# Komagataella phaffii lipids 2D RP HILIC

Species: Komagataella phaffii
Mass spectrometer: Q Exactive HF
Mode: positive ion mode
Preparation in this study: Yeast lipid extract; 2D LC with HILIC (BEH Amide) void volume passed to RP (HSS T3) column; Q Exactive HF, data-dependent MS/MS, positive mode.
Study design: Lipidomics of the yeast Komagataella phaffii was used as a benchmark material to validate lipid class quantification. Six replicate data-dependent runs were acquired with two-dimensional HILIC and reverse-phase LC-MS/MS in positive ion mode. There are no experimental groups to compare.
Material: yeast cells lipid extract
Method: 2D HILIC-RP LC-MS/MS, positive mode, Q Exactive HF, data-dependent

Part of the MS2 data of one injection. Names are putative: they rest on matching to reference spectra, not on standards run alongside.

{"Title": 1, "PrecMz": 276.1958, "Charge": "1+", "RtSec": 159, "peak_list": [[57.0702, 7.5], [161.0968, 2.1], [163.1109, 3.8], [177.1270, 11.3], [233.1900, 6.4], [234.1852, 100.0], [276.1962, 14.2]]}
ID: Fragments: 234.1852 C15H24NO+, 177.1270 C12H17O+. Ion formula C17H26NO2+; adduct and structure open.

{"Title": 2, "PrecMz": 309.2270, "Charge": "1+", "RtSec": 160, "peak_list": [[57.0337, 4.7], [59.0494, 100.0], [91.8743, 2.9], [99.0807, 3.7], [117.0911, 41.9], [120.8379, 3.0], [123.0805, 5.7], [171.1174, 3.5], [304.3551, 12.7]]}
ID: C15H33O6+; most likely C15H32O6 as [M+H]+. No structure assigned. Likely class: Organooxygen compounds.
Chance of each structure for C15H32O6 [M+H]+: PPG (5), CC(O)COC(C)COC(C)COC(C)COC(C)CO: 28%; CC(O)COCC(C)OC(C)COCC(C)OC(C)CO: 8%; CC(O)COC(C)COCC(C)OCC(C)OCC(C)O: 4%; OCCCOCCCOCCCOCCCOCCCO: 3%; something else: 57%

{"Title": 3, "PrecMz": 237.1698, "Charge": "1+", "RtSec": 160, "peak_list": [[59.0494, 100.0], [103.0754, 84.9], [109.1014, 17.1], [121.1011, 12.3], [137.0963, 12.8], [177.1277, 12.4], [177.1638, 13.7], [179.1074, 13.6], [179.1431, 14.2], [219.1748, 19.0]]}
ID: C11H25O5+; most likely C11H24O5 as [M+H]+. No structure assigned.

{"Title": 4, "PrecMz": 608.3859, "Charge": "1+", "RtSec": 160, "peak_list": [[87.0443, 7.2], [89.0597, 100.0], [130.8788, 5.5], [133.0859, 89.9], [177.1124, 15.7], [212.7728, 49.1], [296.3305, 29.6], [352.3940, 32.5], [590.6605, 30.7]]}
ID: Ion formula C26H58NO14+; adduct and structure open.

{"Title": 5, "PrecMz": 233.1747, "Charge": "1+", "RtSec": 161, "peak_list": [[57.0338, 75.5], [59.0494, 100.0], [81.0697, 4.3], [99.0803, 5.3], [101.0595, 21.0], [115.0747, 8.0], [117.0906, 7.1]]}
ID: Fragment formulas: 115.0747 C6H11O2+, 101.0595 C5H9O2+, 59.0494 C3H7O+, 57.0338 C3H5O+. Ion formula C12H25O4+; adduct and structure open.
Chance of each structure: C=CCOCC(C)OCC(C)OCC(C)O as [M+H]+: 5%; Tetrapropylene glycol, CC(O)COC(C)COC(C)COC(C)CO as [M+H-H2O]+: 5%; something else: 90%

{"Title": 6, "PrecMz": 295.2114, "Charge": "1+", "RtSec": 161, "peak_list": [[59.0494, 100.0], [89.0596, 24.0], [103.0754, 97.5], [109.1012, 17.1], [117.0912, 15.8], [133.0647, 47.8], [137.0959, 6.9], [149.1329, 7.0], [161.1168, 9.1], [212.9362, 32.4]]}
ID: C14H31O6+; most likely C14H30O6 as [M+H]+. No structure assigned. Likely class: Organooxygen compounds.

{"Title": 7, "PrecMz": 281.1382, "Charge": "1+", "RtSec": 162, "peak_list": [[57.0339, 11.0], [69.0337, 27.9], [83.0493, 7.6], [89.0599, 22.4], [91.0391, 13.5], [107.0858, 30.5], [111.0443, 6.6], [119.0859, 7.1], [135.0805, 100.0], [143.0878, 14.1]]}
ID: Ion formula C15H21O5+; adduct and structure open.
Chance of each structure for C15H22O6 [M+H-H2O]+: Cc1ccc(C2OC(CO)C(O)C(C(O)CO)O2)cc1C: 27%; Cc1ccc(C2OCC(O)C(C(O)C(O)CO)O2)cc1C: 9%; Cc1ccc(C2OCC(O)C(C(O)C(O)CO)O2)c(C)c1: 7%; something else: 57%

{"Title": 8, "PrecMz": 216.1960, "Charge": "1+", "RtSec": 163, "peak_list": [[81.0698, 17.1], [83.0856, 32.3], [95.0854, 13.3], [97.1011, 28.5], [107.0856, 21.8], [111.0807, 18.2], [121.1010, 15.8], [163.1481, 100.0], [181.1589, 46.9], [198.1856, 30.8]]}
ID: Ion formula C12H26NO2+; adduct and structure open.

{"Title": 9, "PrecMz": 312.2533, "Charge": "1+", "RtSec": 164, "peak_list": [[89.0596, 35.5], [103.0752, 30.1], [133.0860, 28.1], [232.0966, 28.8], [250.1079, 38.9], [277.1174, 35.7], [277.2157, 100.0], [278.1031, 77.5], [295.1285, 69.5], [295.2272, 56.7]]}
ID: C18H34NO3+; most likely C18H30O3 as [M+NH4]+. No structure assigned.
Chance of each structure for C18H30O3 [M+NH4]+: 8-(5-hexylfuran-2-yl)octanoic acid, CCCCCCc1ccc(CCCCCCCC(=O)O)o1: 10%; CCCc1oc(CCCCCCCCC(=O)O)c(C)c1C: 4%; 5-(5-nonylfuran-2-yl)pentanoic acid, CCCCCCCCCc1ccc(CCCCC(=O)O)o1: 3%; 3,4-Dimethyl-5-pentyl-2-furanheptanoic acid, CCCCCc1oc(CCCCCCC(=O)O)c(C)c1C: 3%; something else: 80%

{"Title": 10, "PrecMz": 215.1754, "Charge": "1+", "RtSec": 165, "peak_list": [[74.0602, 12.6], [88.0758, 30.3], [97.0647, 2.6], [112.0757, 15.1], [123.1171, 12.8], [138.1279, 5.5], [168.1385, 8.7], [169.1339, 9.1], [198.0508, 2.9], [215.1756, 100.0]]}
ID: Ion formula C11H23N2O2+; adduct and structure open.

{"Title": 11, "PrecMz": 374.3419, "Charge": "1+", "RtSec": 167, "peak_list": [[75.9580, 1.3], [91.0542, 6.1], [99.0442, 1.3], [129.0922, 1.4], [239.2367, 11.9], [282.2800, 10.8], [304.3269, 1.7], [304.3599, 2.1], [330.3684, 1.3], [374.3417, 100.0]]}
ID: Ion formula C25H44NO+; adduct and structure open.
Chance of each structure: n-benzyloctadecanamide, CCCCCCCCCCCCCCCCCC(=O)NCc1ccccc1 as [M+H]+: 8%; 4-benzyl-4-tetradecylmorpholin-4-ium, CCCCCCCCCCCCCC[N+]1(Cc2ccccc2)CCOCC1 as [M]+: 4%; something else: 88%

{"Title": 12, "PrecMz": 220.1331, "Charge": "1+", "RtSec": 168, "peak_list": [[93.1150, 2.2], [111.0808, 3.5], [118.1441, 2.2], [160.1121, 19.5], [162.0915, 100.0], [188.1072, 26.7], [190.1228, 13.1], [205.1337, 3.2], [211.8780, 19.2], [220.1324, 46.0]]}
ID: Fragment formulas: 190.1228 C12H16NO+, 188.1072 C12H14NO+, 162.0915 C10H12NO+, 160.1121 C11H14N+. Ion formula C13H18NO2+; adduct and structure open.

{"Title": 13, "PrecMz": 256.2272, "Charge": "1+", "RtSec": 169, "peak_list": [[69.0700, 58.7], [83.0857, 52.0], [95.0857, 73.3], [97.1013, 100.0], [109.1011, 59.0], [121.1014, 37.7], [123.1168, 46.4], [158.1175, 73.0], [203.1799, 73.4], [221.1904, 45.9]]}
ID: Peaks explained: 203.1799 C15H23+, 97.1013 C7H13+, 95.0857 C7H11+. Ion formula C15H30NO2+; adduct and structure open.

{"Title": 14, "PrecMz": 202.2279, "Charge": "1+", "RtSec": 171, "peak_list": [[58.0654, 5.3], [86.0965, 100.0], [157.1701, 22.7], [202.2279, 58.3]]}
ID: Ion formula C11H28N3+; adduct and structure open.
Chance of each structure for C11H27N3 [M+H]+: 2,6,10-Trimethyl-2,6,10-triazaundecane, CN(C)CCCN(C)CCCN(C)C: 37%; something else: 63%

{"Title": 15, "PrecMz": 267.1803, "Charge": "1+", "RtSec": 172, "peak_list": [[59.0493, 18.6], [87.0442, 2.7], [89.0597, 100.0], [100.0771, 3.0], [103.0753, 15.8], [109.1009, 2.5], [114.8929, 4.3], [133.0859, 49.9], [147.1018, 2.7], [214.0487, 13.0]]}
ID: Fragment formulas: 133.0859 C6H13O3+, 89.0597 C4H9O2+, 59.0493 C3H7O+. C12H27O6+; most likely C12H26O6 as [M+H]+. No structure assigned. Likely class: Organooxygen compounds.
Chance of each structure for C12H26O6 [M+H]+: CC(O)COCCOCCOCCOCC(C)O: 8%; CC(CO)OCCOCCOCCOC(C)CO: 5%; OCCCOCCOCCOCCOCCCO: 5%; CC(CO)OCC(C)OCCOCCOCCO (in silico): 4%; CC(O)COC(C)COCCOCCOCCO (in silico): 3%; something else: 75%

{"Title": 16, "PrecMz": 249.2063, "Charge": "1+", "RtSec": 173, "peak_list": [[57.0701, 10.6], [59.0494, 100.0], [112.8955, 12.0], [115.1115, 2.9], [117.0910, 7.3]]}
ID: Fragments: 117.0910 C6H13O2+, 59.0494 C3H7O+, 57.0701 C4H9+. C13H29O4+; most likely C13H28O4 as [M+H]+. No structure assigned.
Chance of each structure for C13H28O4 [M+H]+: Tri(propylene glycol) butyl ether, CCCCOCC(C)OCC(C)OCC(C)O: 11%; 2-[2-(2-butoxypropoxy)propoxy]propan-1-ol, CCCCOC(C)COC(C)COC(C)CO: 4%; 3-[3-(3-butoxypropoxy)propoxy]propan-1-ol, CCCCOCCCOCCCOCCCO: 3%; something else: 82%

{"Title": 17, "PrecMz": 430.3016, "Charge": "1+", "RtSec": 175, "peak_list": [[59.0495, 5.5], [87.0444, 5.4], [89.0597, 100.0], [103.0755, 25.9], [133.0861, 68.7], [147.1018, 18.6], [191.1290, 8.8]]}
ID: Main product ions: 147.1018 C7H15O3+, 133.0861 C6H13O3+, 103.0755 C5H11O2+, 89.0597 C4H9O2+. C19H44NO9+; most likely C19H40O9 as [M+NH4]+. No structure assigned.

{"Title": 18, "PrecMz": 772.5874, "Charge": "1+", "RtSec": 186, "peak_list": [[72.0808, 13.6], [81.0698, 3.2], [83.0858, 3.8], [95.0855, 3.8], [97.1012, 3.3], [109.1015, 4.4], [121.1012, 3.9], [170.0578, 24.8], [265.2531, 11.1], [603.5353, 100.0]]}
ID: C43H83NO8P+; most likely C43H82NO8P as [M+H]+. No structure assigned.
Chance of each structure for C43H82NO8P [M+H]+: CCCCCCCCC=CCCCCCCCC(=O)OCC(COP(=O)(O)OCCN(C)C)OC(=O)CCCCCCCC=CCCCCCCCC: 12%; something else: 88%

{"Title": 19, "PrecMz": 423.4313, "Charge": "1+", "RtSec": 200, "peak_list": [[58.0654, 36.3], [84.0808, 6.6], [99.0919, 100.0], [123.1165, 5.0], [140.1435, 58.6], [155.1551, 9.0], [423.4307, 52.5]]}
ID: Peaks explained: 155.1551 C9H19N2+, 140.1435 C9H18N+, 123.1165 C9H15+, 99.0919 C5H11N2+, 84.0808 C5H10N+, 58.0654 C3H8N+. C27H55N2O+; most likely C27H54N2O as [M+H]+. No structure assigned.
Chance of each structure for C27H54N2O [M+H]+: N-(2,2,6,6-tetramethylpiperidin-4-yl)octadecanamide, CCCCCCCCCCCCCCCCCC(=O)NC1CC(C)(C)NC(C)(C)C1: 39%; something else: 61%

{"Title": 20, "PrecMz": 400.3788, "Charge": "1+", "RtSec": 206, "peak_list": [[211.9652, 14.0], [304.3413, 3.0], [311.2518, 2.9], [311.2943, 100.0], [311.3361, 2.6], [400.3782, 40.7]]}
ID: Ion formula C24H50NO3+; adduct and structure open.

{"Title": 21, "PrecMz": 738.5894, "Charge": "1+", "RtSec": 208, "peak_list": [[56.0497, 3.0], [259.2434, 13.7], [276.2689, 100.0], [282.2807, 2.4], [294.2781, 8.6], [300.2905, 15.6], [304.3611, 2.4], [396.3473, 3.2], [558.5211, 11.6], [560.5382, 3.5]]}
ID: C43H80NO8+; most likely C43H79NO8 as [M+H]+. No structure assigned.

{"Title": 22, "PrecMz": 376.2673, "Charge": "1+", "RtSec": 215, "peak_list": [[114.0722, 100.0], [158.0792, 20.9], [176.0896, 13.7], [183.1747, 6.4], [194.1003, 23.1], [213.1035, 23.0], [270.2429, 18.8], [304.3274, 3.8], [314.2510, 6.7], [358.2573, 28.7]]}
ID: Unknown.

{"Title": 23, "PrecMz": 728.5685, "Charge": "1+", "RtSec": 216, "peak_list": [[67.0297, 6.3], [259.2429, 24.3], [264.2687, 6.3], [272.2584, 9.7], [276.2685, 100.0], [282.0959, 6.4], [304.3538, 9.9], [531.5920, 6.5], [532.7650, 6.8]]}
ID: Assigned ions: 276.2685 C19H34N+, 272.2584 C16H34NO2+, 264.2687 C18H34N+, 259.2429 C19H31+. [M+H]+ of HexCer 35:2;O3, C41H77NO9.

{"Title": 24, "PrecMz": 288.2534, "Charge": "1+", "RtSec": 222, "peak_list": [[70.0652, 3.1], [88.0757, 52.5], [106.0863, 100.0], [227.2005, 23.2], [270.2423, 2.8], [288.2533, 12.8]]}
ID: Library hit: Lauryl diethanolamide; C16H33NO3; [M+H]+; CCCCCCCCCCCC(=O)N(CCO)CCO. Chain isomers are possible.

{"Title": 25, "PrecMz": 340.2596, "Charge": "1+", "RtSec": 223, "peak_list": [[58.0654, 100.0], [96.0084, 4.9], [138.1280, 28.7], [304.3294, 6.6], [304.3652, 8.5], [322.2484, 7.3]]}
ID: Main product ions: 138.1280 C9H16N+, 58.0654 C3H8N+. C18H34N3O3+; most likely C18H33N3O3 as [M+H]+. No structure assigned.

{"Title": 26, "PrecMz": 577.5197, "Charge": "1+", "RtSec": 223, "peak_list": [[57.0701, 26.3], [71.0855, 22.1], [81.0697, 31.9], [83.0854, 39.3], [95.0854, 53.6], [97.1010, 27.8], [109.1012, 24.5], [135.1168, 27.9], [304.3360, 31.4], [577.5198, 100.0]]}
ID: Fragment formulas: 95.0854 C7H11+, 83.0854 C6H11+. Ion formula C37H69O4+; adduct and structure open.

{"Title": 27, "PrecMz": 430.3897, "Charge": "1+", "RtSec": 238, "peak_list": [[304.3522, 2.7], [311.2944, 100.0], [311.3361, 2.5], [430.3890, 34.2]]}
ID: Ion formula C25H52NO4+; adduct and structure open.

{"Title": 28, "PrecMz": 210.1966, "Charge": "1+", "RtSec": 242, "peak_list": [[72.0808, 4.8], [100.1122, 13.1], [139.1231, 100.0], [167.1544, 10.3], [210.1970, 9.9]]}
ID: Ion formula C12H24N3+; adduct and structure open.

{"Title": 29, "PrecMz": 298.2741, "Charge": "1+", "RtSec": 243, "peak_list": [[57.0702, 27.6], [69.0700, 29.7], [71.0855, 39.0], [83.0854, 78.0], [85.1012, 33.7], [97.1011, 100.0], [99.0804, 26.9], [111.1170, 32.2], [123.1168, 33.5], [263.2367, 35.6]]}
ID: Ion formula C18H36NO2+; adduct and structure open.

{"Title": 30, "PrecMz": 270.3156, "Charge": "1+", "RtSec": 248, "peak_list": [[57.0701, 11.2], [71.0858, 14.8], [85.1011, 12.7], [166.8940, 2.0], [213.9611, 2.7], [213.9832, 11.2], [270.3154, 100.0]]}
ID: Assigned ions: 85.1011 C6H13+, 71.0858 C5H11+, 57.0701 C4H9+. Ion formula C18H40N+; adduct and structure open.

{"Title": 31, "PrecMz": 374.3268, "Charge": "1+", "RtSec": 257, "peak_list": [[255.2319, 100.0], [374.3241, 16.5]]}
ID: Ion formula C21H44NO4+; adduct and structure open.

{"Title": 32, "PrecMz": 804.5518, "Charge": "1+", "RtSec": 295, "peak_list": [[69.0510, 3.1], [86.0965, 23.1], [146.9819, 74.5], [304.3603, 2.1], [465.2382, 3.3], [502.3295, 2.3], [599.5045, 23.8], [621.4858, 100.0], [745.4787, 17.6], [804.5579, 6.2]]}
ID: C44H80NNaO8P+; most likely C44H80NO8P as [M+Na]+. No structure assigned. Likely class: Glycerophospholipids.

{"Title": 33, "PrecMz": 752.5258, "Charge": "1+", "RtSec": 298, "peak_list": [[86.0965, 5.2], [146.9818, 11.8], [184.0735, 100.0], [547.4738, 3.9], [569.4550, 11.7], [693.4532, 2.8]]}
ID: Fragment formulas: 184.0735 C5H15NO4P+, 86.0965 C5H12N+. [M+H]+ of PC 34:5, C42H74NO8P.

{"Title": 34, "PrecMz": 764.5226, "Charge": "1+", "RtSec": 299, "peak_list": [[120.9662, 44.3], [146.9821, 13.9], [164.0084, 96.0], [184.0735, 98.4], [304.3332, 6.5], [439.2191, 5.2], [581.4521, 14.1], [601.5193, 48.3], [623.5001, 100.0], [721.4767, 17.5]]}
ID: Peaks explained: 721.4767 C39H71NaO8P+, 164.0084 C2H8NNaO4P+, 146.9821 C2H5NaO4P+. Ion formula C41H76NNaO8P+; adduct and structure open.

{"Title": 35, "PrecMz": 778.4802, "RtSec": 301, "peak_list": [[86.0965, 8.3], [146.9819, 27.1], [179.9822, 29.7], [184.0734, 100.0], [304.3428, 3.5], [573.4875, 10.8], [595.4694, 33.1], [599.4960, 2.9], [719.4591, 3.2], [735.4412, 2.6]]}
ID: No annotation.

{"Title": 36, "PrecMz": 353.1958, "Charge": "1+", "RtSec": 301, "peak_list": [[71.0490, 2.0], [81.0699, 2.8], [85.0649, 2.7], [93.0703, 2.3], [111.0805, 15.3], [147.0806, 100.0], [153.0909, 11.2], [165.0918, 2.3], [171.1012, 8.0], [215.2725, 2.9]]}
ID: Assigned ions: 171.1012 C9H15O3+, 153.0909 C9H13O2+, 147.0806 C10H11O+, 111.0805 C7H11O+. C19H29O6+; most likely C19H28O6 as [M+H]+. No structure assigned.

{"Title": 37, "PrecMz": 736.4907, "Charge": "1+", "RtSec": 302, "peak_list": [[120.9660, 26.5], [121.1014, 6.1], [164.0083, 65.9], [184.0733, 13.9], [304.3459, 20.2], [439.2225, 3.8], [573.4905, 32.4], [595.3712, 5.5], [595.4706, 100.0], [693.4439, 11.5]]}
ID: Fragment formulas: 693.4439 C37H67NaO8P+, 573.4905 C37H65O4+, 164.0083 C2H8NNaO4P+. Ion formula C39H72NNaO8P+; adduct and structure open.

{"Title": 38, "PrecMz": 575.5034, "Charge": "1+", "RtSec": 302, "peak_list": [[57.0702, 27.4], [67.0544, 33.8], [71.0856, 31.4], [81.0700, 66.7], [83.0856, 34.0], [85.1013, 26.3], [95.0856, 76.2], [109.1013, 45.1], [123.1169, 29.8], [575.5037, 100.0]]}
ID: Ion formula C37H67O4+; adduct and structure open.
